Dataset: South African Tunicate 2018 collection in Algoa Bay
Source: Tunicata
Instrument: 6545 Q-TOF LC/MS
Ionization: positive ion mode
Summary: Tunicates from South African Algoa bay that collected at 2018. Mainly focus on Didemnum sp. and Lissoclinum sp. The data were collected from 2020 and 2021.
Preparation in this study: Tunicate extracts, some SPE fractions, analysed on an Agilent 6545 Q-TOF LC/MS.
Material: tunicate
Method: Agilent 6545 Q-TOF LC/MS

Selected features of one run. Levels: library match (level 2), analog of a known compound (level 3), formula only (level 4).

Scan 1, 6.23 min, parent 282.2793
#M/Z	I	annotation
55.054	100	C4H7+
69.069	39	C5H9+
57.069	18	C4H9+
51.023	17	C4H3+
86.059	16	C4H8NO+
81.069	16
68.058	16
128.058	16
167.083	14
77.040	10
What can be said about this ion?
Composition C18H36NO+; not identified further. Confidence 1.00.

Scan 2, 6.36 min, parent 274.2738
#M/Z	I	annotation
71.086	100	C5H11+
274.274	87	precursor
106.086	57	C4H12NO2+
212.236	51	C14H30N+ loss of C2H6O2
88.073	37
87.047	32
258.102	29
235.169	18
135.982	12
256.267	3
Which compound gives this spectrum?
Composition C16H36NO2+; not identified further. Confidence 1.00.
Chance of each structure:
- Palmitic acid, CCCCCCCCCCCCCCCC(=O)O as [M+NH4]+ 30%
- Lauryldiethanolamine, CCCCCCCCCCCCN(CCO)CCO as [M+H]+ 9%
- Methyl pentadecanoate, CCCCCCCCCCCCCCC(=O)OC as [M+NH4]+ 4%
- something else 57%

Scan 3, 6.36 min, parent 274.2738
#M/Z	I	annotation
70.066	100	C4H8N+
69.070	90	C5H9+
55.053	65	C4H7+
57.069	41	C4H9+
155.061	23
87.044	22	C4H7O2+
What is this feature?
Composition C16H36NO2+; not identified further. Confidence 1.00.
Chance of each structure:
- Ethyl myristate, CCCCCCCCCCCCCC(=O)OCC as [M+NH4]+ 30%
- Lauryldiethanolamine, CCCCCCCCCCCCN(CCO)CCO as [M+H]+ 9%
- Butyl laurate, CCCCCCCCCCCC(=O)OCCCC as [M+NH4]+ 7%
- Octyl octanoate, CCCCCCCCOC(=O)CCCCCCC as [M+NH4]+ 5%
- Hexyl decanoate, CCCCCCCCCC(=O)OCCCCCC as [M+NH4]+ 4%
- something else 45%

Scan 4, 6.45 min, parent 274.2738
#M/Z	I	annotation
55.054	100	C4H7+
70.065	55	C4H8N+
88.074	54
89.073	40
106.086	28	C4H12NO2+
143.083	9
Identity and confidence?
Composition C16H36NO2+; not identified further. Confidence 1.00.
Chance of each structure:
- Palmitic acid, CCCCCCCCCCCCCCCC(=O)O as [M+NH4]+ 30%
- Lauryldiethanolamine, CCCCCCCCCCCCN(CCO)CCO as [M+H]+ 12%
- something else 58%

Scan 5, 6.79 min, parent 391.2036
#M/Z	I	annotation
251.047	100	C12H12O4P+ (piece *OP(=O)(Oc1ccccc1)Oc1ccccc1)
252.051	17
71.086	15	C5H11+ (piece *CCC(C)C)
57.069	10	C4H9+ (piece *CC(C)C)
77.038	5	C6H5+ phenyl
58.073	4
72.088	3
71.051	2
85.101	2	C6H13+
153.069	2	C12H9+
Annotation?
Putatively Isodecyl diphenyl phosphate (C22H31O4P, [M+H]+): CC(C)CCCCCCCOP(=O)(Oc1ccccc1)Oc1ccccc1

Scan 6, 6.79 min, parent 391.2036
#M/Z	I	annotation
77.038	100	C6H5+
153.069	97	C12H9+
251.047	31	C12H12O4P+
215.025	30
152.062	27	C12H8+•
71.087	21
57.070	19	C4H9+
95.049	15	C6H7O+
252.047	13
234.038	13
Identity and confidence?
C22H32O4P+; most likely C22H31O4P as [M+H]+. No structure assigned. Likely class: Organic phosphoric acids and derivatives. Confidence 0.92.
Chance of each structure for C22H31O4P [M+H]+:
- Isodecyl diphenyl phosphate, CC(C)CCCCCCCOP(=O)(Oc1ccccc1)Oc1ccccc1 30%
- decyl diphenyl phosphate, CCCCCCCCCCOP(=O)(Oc1ccccc1)Oc1ccccc1 6%
- 2,2-diethylhexyl diphenyl phosphate, CCCCC(CC)(CC)COP(=O)(Oc1ccccc1)Oc1ccccc1 3%
- 3-ethyloctan-3-yl diphenyl phosphate, CCCCCC(CC)(CC)OP(=O)(Oc1ccccc1)Oc1ccccc1 3%
- something else 58%

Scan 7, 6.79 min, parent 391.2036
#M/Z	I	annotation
77.039	100	C6H5+
152.062	18	C12H8+•
78.041	16
57.069	10	C4H9+
51.023	6	C4H3+
175.016	5	C6H8O4P+
153.068	5	C5H14O3P+
168.053	4
187.032	3
170.074	3
What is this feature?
Best ion formula, uncertain: C22H32O4P+. Likely class: Organic phosphoric acids and derivatives. Confidence 0.58.
Chance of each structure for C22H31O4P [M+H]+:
- Isodecyl diphenyl phosphate, CC(C)CCCCCCCOP(=O)(Oc1ccccc1)Oc1ccccc1 25%
- decyl diphenyl phosphate, CCCCCCCCCCOP(=O)(Oc1ccccc1)Oc1ccccc1 3%
- something else 72%

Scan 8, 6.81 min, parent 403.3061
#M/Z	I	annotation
57.070	100	C4H9+
171.137	76	C10H19O2+
73.029	12	C3H5O2+
101.058	11
172.141	9
57.032	6	C3H5O+
129.090	5	C7H13O2+
55.054	5	C4H7+
58.074	4
121.079	4
Which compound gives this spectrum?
Composition C22H43O6+; not identified further. Confidence 1.00.
Chance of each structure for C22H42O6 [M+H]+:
- Triethylene glycol bis(2-ethylhexanoate), CCCCC(CC)C(=O)OCCOCCOCCOC(=O)C(CC)CCCC 44%
- CCCCC(CC)C(=O)OC(C)OCCOC(C)OC(=O)C(CC)CCCC 3%
- Span 40, CCCCCCCCCCCCCCCC(=O)OCC(O)C1OCC(O)C1O 3%
- CCCC(CCC)C(=O)OCCOCCOCCOC(=O)C(CCC)CCC (in silico) 3%
- something else 47%

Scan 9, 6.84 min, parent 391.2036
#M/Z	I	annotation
251.047	100	C12H12O4P+ (piece *OP(=O)(Oc1ccccc1)Oc1ccccc1)
252.051	18
71.085	11	C5H11+ (piece *CCC(C)C)
85.101	10	C6H13+
57.070	10	C4H9+ (piece *CC(C)C)
89.060	4
153.070	3	C12H9+
253.051	3
133.085	2
95.048	1
Best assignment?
Isodecyl diphenyl phosphate, C22H31O4P, [M+H]+, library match (level 2). SMILES CC(C)CCCCCCCOP(=O)(Oc1ccccc1)Oc1ccccc1

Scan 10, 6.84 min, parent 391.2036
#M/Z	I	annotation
77.038	100	C6H5+
251.046	66	C12H12O4P+
57.070	51	C4H9+
153.070	45	C12H9+
215.025	36
152.062	33	C12H8+•
95.049	30	C6H7O+
175.015	22	C6H8O4P+
78.041	17
71.085	17	C5H11+
Which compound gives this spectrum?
C22H32O4P+; most likely C22H31O4P as [M+H]+. No structure assigned. Likely class: Organic phosphoric acids and derivatives. Confidence 0.93.
Chance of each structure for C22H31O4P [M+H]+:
- Isodecyl diphenyl phosphate, CC(C)CCCCCCCOP(=O)(Oc1ccccc1)Oc1ccccc1 30%
- decyl diphenyl phosphate, CCCCCCCCCCOP(=O)(Oc1ccccc1)Oc1ccccc1 6%
- 2,2-diethylhexyl diphenyl phosphate, CCCCC(CC)(CC)COP(=O)(Oc1ccccc1)Oc1ccccc1 3%
- 3-ethyloctan-3-yl diphenyl phosphate, CCCCCC(CC)(CC)OP(=O)(Oc1ccccc1)Oc1ccccc1 3%
- something else 58%

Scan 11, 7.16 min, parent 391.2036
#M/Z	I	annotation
77.039	100	C6H5+
153.070	97	C12H9+
251.047	57	C12H12O4P+
95.049	44	C6H7O+
215.025	35
152.062	26	C12H8+•
233.036	26	C12H10O3P+
175.014	21
154.073	14
252.049	14
What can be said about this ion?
C22H32O4P+; most likely C22H31O4P as [M+H]+. No structure assigned. Likely class: Organic phosphoric acids and derivatives. Confidence 0.94.
Chance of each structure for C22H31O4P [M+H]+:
- Isodecyl diphenyl phosphate, CC(C)CCCCCCCOP(=O)(Oc1ccccc1)Oc1ccccc1 30%
- decyl diphenyl phosphate, CCCCCCCCCCOP(=O)(Oc1ccccc1)Oc1ccccc1 6%
- 2,2-diethylhexyl diphenyl phosphate, CCCCC(CC)(CC)COP(=O)(Oc1ccccc1)Oc1ccccc1 3%
- 3-ethyloctan-3-yl diphenyl phosphate, CCCCCC(CC)(CC)OP(=O)(Oc1ccccc1)Oc1ccccc1 3%
- something else 58%

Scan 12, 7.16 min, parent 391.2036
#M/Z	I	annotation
77.038	100	C6H5+
152.061	24	C12H8+•
78.041	12
57.070	11	C4H9+
51.023	7	C4H3+
95.049	7	C6H7O+
168.056	5
153.069	5	C12H9+
175.013	3
65.039	2
What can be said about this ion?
Best ion formula, uncertain: C22H32O4P+. Likely class: Organic phosphoric acids and derivatives. Confidence 0.58.
Chance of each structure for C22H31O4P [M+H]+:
- Isodecyl diphenyl phosphate, CC(C)CCCCCCCOP(=O)(Oc1ccccc1)Oc1ccccc1 25%
- decyl diphenyl phosphate, CCCCCCCCCCOP(=O)(Oc1ccccc1)Oc1ccccc1 3%
- something else 72%

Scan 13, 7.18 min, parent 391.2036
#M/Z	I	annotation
77.039	100	C6H5+
51.023	23	C4H3+
152.062	17	C12H8+•
95.048	8
168.058	7
153.066	7
64.978	6
57.069	5	C4H9+
93.034	4
105.068	3
Which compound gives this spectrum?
Best ion formula, uncertain: C22H32O4P+. Likely class: Organic phosphoric acids and derivatives. Confidence 0.58.
Chance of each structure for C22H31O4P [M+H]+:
- Isodecyl diphenyl phosphate, CC(C)CCCCCCCOP(=O)(Oc1ccccc1)Oc1ccccc1 25%
- decyl diphenyl phosphate, CCCCCCCCCCOP(=O)(Oc1ccccc1)Oc1ccccc1 3%
- something else 72%

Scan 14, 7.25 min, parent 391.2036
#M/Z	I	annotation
153.070	100	C12H9+
77.039	93	C6H5+
112.999	60
57.070	57	C4H9+
251.043	38
215.024	28
95.049	26	C6H7O+
67.056	24
82.989	23
168.057	22	C12H8O+•
Best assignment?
[M+H]+ of C22H31O4P. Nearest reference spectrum Isodecyl diphenyl phosphate, CC(C)CCCCCCCOP(=O)(Oc1ccccc1)Oc1ccccc1; the fit is partial, so an isomer is as likely.

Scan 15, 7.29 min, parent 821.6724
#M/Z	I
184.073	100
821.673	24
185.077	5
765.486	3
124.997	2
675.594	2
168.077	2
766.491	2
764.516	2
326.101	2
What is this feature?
Composition C45H94N2O8P+; not identified further. Likely class: Glycerophospholipids. Confidence 0.98.

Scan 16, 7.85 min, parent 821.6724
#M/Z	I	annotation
184.073	100
821.672	27	precursor
86.096	5	C5H12N+
185.076	4
766.491	3
763.479	2
227.125	2
736.434	2
156.042	2
69.071	2
What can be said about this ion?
Composition C45H94N2O8P+; not identified further. Confidence 0.98.

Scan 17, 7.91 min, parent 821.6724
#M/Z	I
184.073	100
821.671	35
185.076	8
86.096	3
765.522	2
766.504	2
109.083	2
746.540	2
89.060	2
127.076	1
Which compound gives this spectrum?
Composition C45H94N2O8P+; not identified further. Likely class: Glycerophospholipids. Confidence 0.98.

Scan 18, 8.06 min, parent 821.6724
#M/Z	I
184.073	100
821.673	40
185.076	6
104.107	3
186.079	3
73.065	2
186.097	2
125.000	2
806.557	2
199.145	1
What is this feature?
Composition C45H94N2O8P+; not identified further. Likely class: Glycerophospholipids. Confidence 0.98.

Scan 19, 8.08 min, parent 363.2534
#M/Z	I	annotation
57.070	100	C4H9+
121.028	72	C7H5O2+
149.023	66	C8H5O3+
93.033	61	C6H5O+
65.038	48	C5H5+
122.031	18
94.037	15
58.074	12
66.041	8
150.028	5
What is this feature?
C22H35O4+; most likely C22H34O4 as [M+H]+. No structure assigned. Confidence 0.97.
Chance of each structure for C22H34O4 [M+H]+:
- Diisoheptyl phthalate, CC(C)CCCCOC(=O)c1ccccc1C(=O)OCCCCC(C)C 24%
- Diheptyl phthalate, CCCCCCCOC(=O)c1ccccc1C(=O)OCCCCCCC 13%
- something else 63%

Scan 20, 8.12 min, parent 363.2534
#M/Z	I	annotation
65.038	100	C5H5+
57.070	79	C4H9+
149.023	75	C8H5O3+
121.028	46	C7H5O2+
93.033	42	C6H5O+
58.074	11
55.054	9	C4H7+
150.024	8
77.039	6	C6H5+
264.101	4
Identity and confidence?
Composition C22H35O4+; not identified further. Confidence 1.00.

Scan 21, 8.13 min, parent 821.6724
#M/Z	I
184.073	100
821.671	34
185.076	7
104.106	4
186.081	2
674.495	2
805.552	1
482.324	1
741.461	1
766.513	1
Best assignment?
Composition C45H94N2O8P+; not identified further. Likely class: Glycerophospholipids. Confidence 0.98.

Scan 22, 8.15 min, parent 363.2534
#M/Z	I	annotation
149.024	100	C8H5O3+
57.070	51	C4H9+
150.027	30
58.073	21
121.028	20	C7H5O2+
93.035	18
244.887	9
217.123	8	C14H17O2+
84.046	7
121.100	6
What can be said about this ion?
C22H35O4+; most likely C22H34O4 as [M+H]+. No structure assigned. Likely class: Benzene and substituted derivatives. Confidence 0.95.
Chance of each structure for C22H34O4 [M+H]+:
- Diisoheptyl phthalate, CC(C)CCCCOC(=O)c1ccccc1C(=O)OCCCCC(C)C 26%
- Diheptyl phthalate, CCCCCCCOC(=O)c1ccccc1C(=O)OCCCCCCC 11%
- 2-tetradecoxycarbonylbenzoic acid, CCCCCCCCCCCCCCOC(=O)c1ccccc1C(=O)O 7%
- something else 56%

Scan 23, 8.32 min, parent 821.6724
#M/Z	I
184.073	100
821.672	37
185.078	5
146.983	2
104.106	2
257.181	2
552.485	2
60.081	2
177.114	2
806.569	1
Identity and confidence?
Composition C45H94N2O8P+; not identified further. Likely class: Glycerophospholipids. Confidence 0.98.

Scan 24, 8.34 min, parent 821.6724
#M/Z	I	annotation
184.073	100
821.671	31	precursor
104.107	5	C5H14NO+
185.078	4
86.095	2
764.546	2
227.176	2
321.204	1
196.070	1
89.059	1
Identity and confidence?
Composition C45H94N2O8P+; not identified further. Likely class: Glycerophospholipids. Confidence 0.98.

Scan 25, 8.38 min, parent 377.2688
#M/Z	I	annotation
57.070	100	C4H9+
93.033	86	C6H5O+
149.023	86	C8H5O3+
121.028	41	C7H5O2+
65.039	41	C5H5+
71.085	13	C5H11+
85.101	9	C6H13+
55.055	8	C4H7+
59.076	7
150.026	7
Annotation?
The ion is best explained as C23H37O4+.

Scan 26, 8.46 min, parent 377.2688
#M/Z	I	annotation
149.023	100	C8H5O3+
57.070	85	C4H9+
71.085	24	C5H11+
150.027	15
121.028	12	C7H5O2+
93.033	10	C6H5O+
85.101	9	C6H13+
122.031	7
55.019	5	C3H3O+
177.128	4	C12H17O+
What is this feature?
Composition C23H37O4+; not identified further. Likely class: Benzene and substituted derivatives. Confidence 0.98.

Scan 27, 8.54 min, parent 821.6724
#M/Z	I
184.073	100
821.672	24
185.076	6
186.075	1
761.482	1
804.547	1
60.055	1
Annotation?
Composition C45H94N2O8P+; not identified further. Likely class: Glycerophospholipids. Confidence 0.99.

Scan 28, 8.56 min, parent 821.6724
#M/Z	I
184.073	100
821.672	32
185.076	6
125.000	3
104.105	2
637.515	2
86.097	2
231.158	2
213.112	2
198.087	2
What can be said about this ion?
Composition C45H94N2O8P+; not identified further. Likely class: Glycerophospholipids. Confidence 0.98.

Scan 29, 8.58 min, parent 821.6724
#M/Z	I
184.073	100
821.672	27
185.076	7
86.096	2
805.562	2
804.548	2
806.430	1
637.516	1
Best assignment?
Composition C45H94N2O8P+; not identified further. Likely class: Glycerophospholipids. Confidence 0.98.

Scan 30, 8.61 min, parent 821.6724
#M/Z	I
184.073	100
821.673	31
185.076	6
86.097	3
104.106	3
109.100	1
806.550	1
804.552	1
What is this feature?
Composition C45H94N2O8P+; not identified further. Likely class: Glycerophospholipids. Confidence 0.98.
